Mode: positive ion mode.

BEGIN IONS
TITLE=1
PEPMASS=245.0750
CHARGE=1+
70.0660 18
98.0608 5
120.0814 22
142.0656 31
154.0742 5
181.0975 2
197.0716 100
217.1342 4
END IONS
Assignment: Ion C13H13N2OS+, likely [M+H]+ of C13H12N2OS; structure open. RT = 12.2 min.
Peak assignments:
- 197.0716 C12H9N2O+ (CH4S lost)
- 142.0656 C10H8N+
- 120.0814 C8H10N+
- 98.0608 C5H8NO+
- 70.0660 C4H8N+

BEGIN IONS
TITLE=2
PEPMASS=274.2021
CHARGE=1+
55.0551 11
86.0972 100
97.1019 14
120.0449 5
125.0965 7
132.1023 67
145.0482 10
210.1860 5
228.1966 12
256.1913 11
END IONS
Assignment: Level 3: related to the [M+H]+ ion of 3-hydroxylauroyl leucine, CCCCCCCCCC(O)CC(=O)NC(CC(C)C)C(=O)O, with -C4H8 (-56.0626 Da). (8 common, 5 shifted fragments) Likely C14H27NO4, observed as [M+H]+. Likely change: C4H8 fewer (shorter chain). RT = 12.0 min.
Peak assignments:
- 256.1913 C14H26NO3+ (H2O lost)
- 228.1966 C13H26NO2+ (CH2O2 lost)
- 210.1860 C13H24NO+ (CH2O2 + H2O lost)
- 132.1023 C6H14NO2+
- 125.0965 C8H13O+
- 97.1019 C7H13+
- 86.0972 C5H12N+
- 55.0551 C4H7+

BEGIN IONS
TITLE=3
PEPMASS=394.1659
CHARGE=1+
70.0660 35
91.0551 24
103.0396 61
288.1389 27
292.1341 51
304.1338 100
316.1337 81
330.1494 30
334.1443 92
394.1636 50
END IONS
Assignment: Ion C23H24NO5+, likely [M+H]+ of C23H23NO5; structure open. RT = 12.0 min.
Peak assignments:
- 394.1636 C23H24NO5+ precursor
- 334.1443 C21H20NO3+ (C2H4O2 lost)
- 330.1494 C22H20NO2+ (CH2O2 + H2O lost)
- 316.1337 C21H18NO2+ (C2H6O3 lost)
- 304.1338 C20H18NO2+ (C3H6O3 lost)
- 292.1341 C19H18NO2+
- 288.1389 C20H18NO+
- 103.0396 C4H7O3+
- 91.0551 C7H7+
- 70.0660 C4H8N+

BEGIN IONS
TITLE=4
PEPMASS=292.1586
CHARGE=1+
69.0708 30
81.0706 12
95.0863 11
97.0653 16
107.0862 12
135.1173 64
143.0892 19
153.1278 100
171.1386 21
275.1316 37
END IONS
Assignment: Composition C13H26NO4S+; not identified further. Class: Carboxylic acids and derivatives. RT = 12.0 min.
Peak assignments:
- 275.1316 C13H23O4S+ (NH3 lost)
- 171.1386 C10H19O2+
- 153.1278 C10H17O+
- 143.0892 C8H15S+
- 135.1173 C10H15+
- 107.0862 C8H11+
- 97.0653 C6H9O+
- 95.0863 C7H11+
- 81.0706 C6H9+
- 69.0708 C5H9+

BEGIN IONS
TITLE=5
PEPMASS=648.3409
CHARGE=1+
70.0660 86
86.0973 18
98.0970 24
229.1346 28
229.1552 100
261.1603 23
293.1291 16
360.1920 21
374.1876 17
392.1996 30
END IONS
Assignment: Ion C35H46N5O7+, likely [M+H]+ of C35H45N5O7; structure open. RT = 12.1 min.
Peak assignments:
- 392.1996 C25H28O4+•
- 374.1876 C23H24N3O2+
- 360.1920 C19H26N3O4+
- 293.1291 C18H17N2O2+
- 261.1603 C15H21N2O2+
- 229.1552 C11H21N2O3+
- 229.1346 C14H17N2O+
- 98.0970 C6H12N+
- 86.0973 C5H12N+
- 70.0660 C4H8N+

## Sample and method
Organism or sample type: Pseudomonas plecoglossicida
MS platform: Q Exactive
Preparation in this study: Strains cultured, extracted and analyzed by LC-MS/MS on a Q Exactive.
Strain: YNA158
Title: Tiny Earth JGI strains Batch 1
Accession: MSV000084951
